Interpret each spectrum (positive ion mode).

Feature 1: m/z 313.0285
(313.029,1.00) = C7H15NaO10P+ precursor; (295.018,0.50) = C7H13NaO9P+ (loss of H2O); (120.966,0.10); (277.008,0.10); (215.053,0.06) = C7H12NaO6+ (loss of H3PO4);
(91.055,0.05); (162.977,0.05) = C2H5NaO5P+; (271.889,0.04); (258.998,0.04); (233.063,0.04) = C7H14NaO7+ (loss of HPO3);
(222.998,0.03) = C4H9NaO7P+ (loss of C3H6O3); (197.042,0.03); (181.010,0.03); (204.987,0.02); (149.023,0.02);
(179.032,0.02); (172.952,0.02); (240.987,0.01); (70.066,0.01); (295.068,0.01);
(137.045,0.01); (190.965,0.01); (279.747,0.01); (161.021,0.01); (84.081,0.01);
(97.029,0.01); (154.942,0.01); (191.923,0.01)
Call: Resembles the [M+Na]+ spectrum of Glucose 6-phosphate (O=P(O)(O)OCC1OC(O)C(O)C(O)C1O, m/z 283.0189); the precursor differs by +CH2O. (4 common, 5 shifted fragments) That gives C7H15O10P ([M+Na]+). The formula is firmer than the structure. tR 0.5 min.

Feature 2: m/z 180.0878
(180.088,1.00) = C7H10N5O+ precursor; (135.067,0.14) = C6H7N4+ (loss of CH3NO); (149.046,0.12) = C6H5N4O+ (loss of CH5N); (125.035,0.09); (151.061,0.09) = C6H7N4O+ (loss of CH3N);
(120.081,0.07); (165.064,0.07) = C6H7N5O+•; (152.057,0.06) = C5H6N5O+ (loss of C2H4); (152.093,0.06) = C6H10N5+ (loss of CO); (110.072,0.05) = C5H8N3+ (loss of C2H2N2O);
(139.062,0.05) = C5H7N4O+ (loss of C2H3N); (138.066,0.05) = C6H8N3O+ (loss of CH2N2); (163.061,0.04) = C7H7N4O+ (loss of NH3); (108.045,0.04); (124.051,0.03) = C5H6N3O+ (loss of C2H4N2);
(152.070,0.03) = C6H8N4O+•; (107.024,0.03) = C5H3N2O+ (loss of C2H7N3); (162.091,0.03); (95.061,0.03) = C5H7N2+ (loss of C2H3N3O); (56.965,0.02);
(156.975,0.02); (134.060,0.02) = C6H6N4+•; (116.972,0.02); (109.040,0.02) = C5H5N2O+ (loss of C2H5N3); (134.096,0.02);
(121.040,0.02) = C6H5N2O+ (loss of CH5N3); (93.045,0.02) = C5H5N2+ (loss of C2H5N3O); (106.065,0.02)
Call: The ion is C7H10N5O+. Confidence 0.99. tR 1.2 min.

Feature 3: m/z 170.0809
(170.081,1.00) = C8H12NO3+ precursor; (124.076,0.38) = C7H10NO+ (loss of CH2O2); (70.066,0.25) = C4H8N+; (128.951,0.24); (93.058,0.20) = C6H7N+•;
(142.086,0.19) = C7H12NO2+ (loss of CO); (96.081,0.18) = C6H10N+ (loss of C2H2O3); (92.050,0.14) = C6H6N+ (loss of C2H6O3); (146.961,0.13); (124.087,0.12);
(152.071,0.11) = C8H10NO2+ (loss of H2O); (146.993,0.11); (126.055,0.11) = C6H8NO2+ (loss of C2H4O); (107.960,0.10); (106.066,0.08) = C7H8N+ (loss of CH2O2 + H2O);
(110.061,0.07) = C6H8NO+ (loss of C2H4O2); (114.092,0.06) = C6H12NO+ (loss of C2O2); (55.935,0.05); (72.081,0.05) = C4H10N+ (loss of C4H2O3); (56.050,0.04) = C3H6N+;
(142.058,0.04); (110.071,0.04); (109.076,0.04); (80.050,0.03) = C5H6N+ (loss of C3H6O3); (79.055,0.03) = C6H7+ (loss of C2H5NO3);
(128.071,0.03) = C6H10NO2+ (loss of C2H2O); (67.055,0.03) = C5H7+; (88.969,0.03)
Call: The ion is C8H12NO3+. Confidence 0.95. tR 0.5 min.

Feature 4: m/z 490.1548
(204.087,1.00) = C8H14NO5+; (126.055,0.80) = C6H8NO2+; (144.066,0.77) = C6H10NO3+; (186.076,0.76) = C8H12NO4+; (138.055,0.69) = C7H8NO2+;
(84.045,0.45) = C4H6NO+; (98.060,0.29) = C5H8NO+; (96.045,0.28) = C5H6NO+; (60.045,0.22) = C2H6NO+; (168.066,0.17) = C8H10NO3+;
(97.029,0.13) = C5H5O2+; (127.039,0.10) = C6H7O3+; (137.046,0.09) = C4H9O5+; (108.044,0.07) = C6H6NO+; (109.029,0.07) = C6H5O2+;
(184.073,0.06); (81.034,0.06) = C5H5O+; (392.034,0.06); (70.072,0.05); (145.049,0.05) = C6H9O4+;
(70.066,0.05) = C4H8N+; (80.050,0.05) = C5H6N+; (99.045,0.05) = C5H7O2+; (68.050,0.04) = C4H6N+; (222.079,0.04);
(72.045,0.04) = C3H6NO+; (69.034,0.04); (136.062,0.04)
Call: Best ion formula, uncertain: C20H28NO13+. Likely class: Organooxygen compounds. Confidence 0.87. tR 0.5 min.

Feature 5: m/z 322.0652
(322.066,1.00) = C9H18NNaO8P+ precursor; (224.089,0.62) = C9H15NNaO4+ (loss of H3PO4); (176.038,0.36); (202.107,0.36); (90.038,0.21);
(84.045,0.17) = C4H6NO+; (130.050,0.17) = C5H8NO3+; (142.086,0.12) = C7H12NO2+; (193.065,0.11); (98.024,0.10) = C4H4NO2+;
(124.076,0.08) = C7H10NO+; (73.029,0.06) = C3H5O2+; (116.035,0.05) = C4H6NO3+; (184.097,0.05); (95.050,0.05) = C6H7O+;
(194.079,0.05) = C8H13NNaO3+; (75.027,0.04); (112.040,0.04) = C5H6NO2+; (100.039,0.03) = C4H6NO2+; (108.044,0.03) = C6H6NO+;
(280.916,0.03); (70.066,0.02); (172.952,0.02); (247.075,0.02); (113.060,0.02);
(67.055,0.02); (70.029,0.02); (120.966,0.02)
Call: Ion C9H18NNaO8P+, likely [M+Na]+ of C9H18NO8P; structure open. Confidence 0.97. tR 0.6 min.
Ranked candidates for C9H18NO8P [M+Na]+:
- Phosphopantothenic acid, CC(C)(COP(=O)(O)O)C(O)C(=O)NCCC(=O)O 50%
- O=C(O)C1CCCN1CC(O)C(O)COP(=O)(O)O 6%
- something else 44%

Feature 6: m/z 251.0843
(251.085,1.00) = C12H15N2O2S+ precursor; (233.074,0.45) = C12H13N2OS+ (loss of H2O); (205.080,0.28) = C11H13N2S+ (loss of CH2O2); (137.046,0.13); (84.081,0.10) = C5H10N+;
(86.097,0.08); (194.941,0.06); (110.071,0.06); (129.102,0.05); (70.066,0.05) = C4H8N+;
(171.092,0.05) = C11H11N2+ (loss of CH4O2S); (79.055,0.04) = C6H7+; (91.055,0.04) = C7H7+; (147.056,0.04) = C8H7N2O+; (93.070,0.04) = C7H9+;
(72.081,0.04) = C4H10N+; (212.950,0.04); (170.914,0.04); (103.055,0.04) = C8H7+; (105.070,0.04) = C8H9+;
(121.101,0.03) = C9H13+; (55.055,0.03) = C4H7+; (188.924,0.03); (60.081,0.03) = C3H10N+; (146.096,0.03) = C10H12N+;
(58.996,0.03) = C2H3S+; (150.091,0.03) = C9H12NO+; (81.070,0.03) = C6H9+
Call: The ion is C12H15N2O2S+. Confidence 0.97. tR 2.0 min.

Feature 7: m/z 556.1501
(126.055,1.00) = C6H8NO2+; (204.086,0.97) = C8H14NO5+; (144.066,0.69) = C6H10NO3+; (138.055,0.68) = C7H8NO2+; (84.045,0.67) = C4H6NO+;
(186.076,0.60) = C8H12NO4+; (96.045,0.30) = C5H6NO+; (98.061,0.27) = C5H8NO+; (60.045,0.19) = C2H6NO+; (168.065,0.17) = C8H10NO3+;
(97.029,0.14) = C5H5O2+; (69.927,0.12); (69.923,0.10); (70.066,0.08) = C4H8N+; (127.039,0.07) = C6H7O3+;
(147.169,0.07); (533.618,0.06); (383.991,0.06)
Call: The ion is C20H30NO17+. Likely class: Organooxygen compounds. Confidence 0.97. tR 0.6 min.

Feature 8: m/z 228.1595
(147.117,1.00) = C11H15+ (loss of CH7NO3); (193.122,0.51) = C12H17O2+ (loss of H2O + NH3); (175.112,0.48) = C12H15O+ (loss of 2 H2O + NH3); (228.159,0.46) = C12H22NO3+ precursor; (81.070,0.44) = C6H9+;
(165.127,0.43) = C11H17O+ (loss of CH5NO2); (210.148,0.32) = C12H20NO2+ (loss of H2O); (91.055,0.30) = C7H7+; (119.086,0.29) = C9H11+; (105.070,0.29) = C8H9+;
(157.101,0.27) = C12H13+ (loss of H9NO3); (211.133,0.23) = C12H19O3+ (loss of NH3); (67.055,0.21) = C5H7+; (123.117,0.19) = C9H15+; (97.065,0.18) = C6H9O+;
(133.101,0.17) = C10H13+ (loss of C2H9NO3); (121.101,0.14) = C9H13+; (69.071,0.13) = C5H9+; (109.065,0.13) = C7H9O+; (79.055,0.12) = C6H7+;
(95.086,0.11) = C7H11+; (107.086,0.10) = C8H11+; (93.071,0.09) = C7H9+; (129.070,0.08) = C10H9+ (loss of C2H13NO3); (149.096,0.08) = C10H13O+ (loss of C2H9NO2);
(95.050,0.06) = C6H7O+; (55.055,0.06) = C4H7+; (131.085,0.06) = C10H11+ (loss of C2H11NO3)
Call: The ion is C12H22NO3+. Confidence 1.00. tR 2.3 min.

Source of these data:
Organism: Golden Syrian hamster
Acquired on: Q Exactive Plus
Preparation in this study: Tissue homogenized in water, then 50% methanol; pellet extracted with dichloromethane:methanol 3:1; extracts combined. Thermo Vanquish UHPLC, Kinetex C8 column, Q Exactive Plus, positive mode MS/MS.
Sample: method: C8 column, positive mode, Q Exactive Plus; material: liver; treatment: antibiotics; health: uninfected
Project: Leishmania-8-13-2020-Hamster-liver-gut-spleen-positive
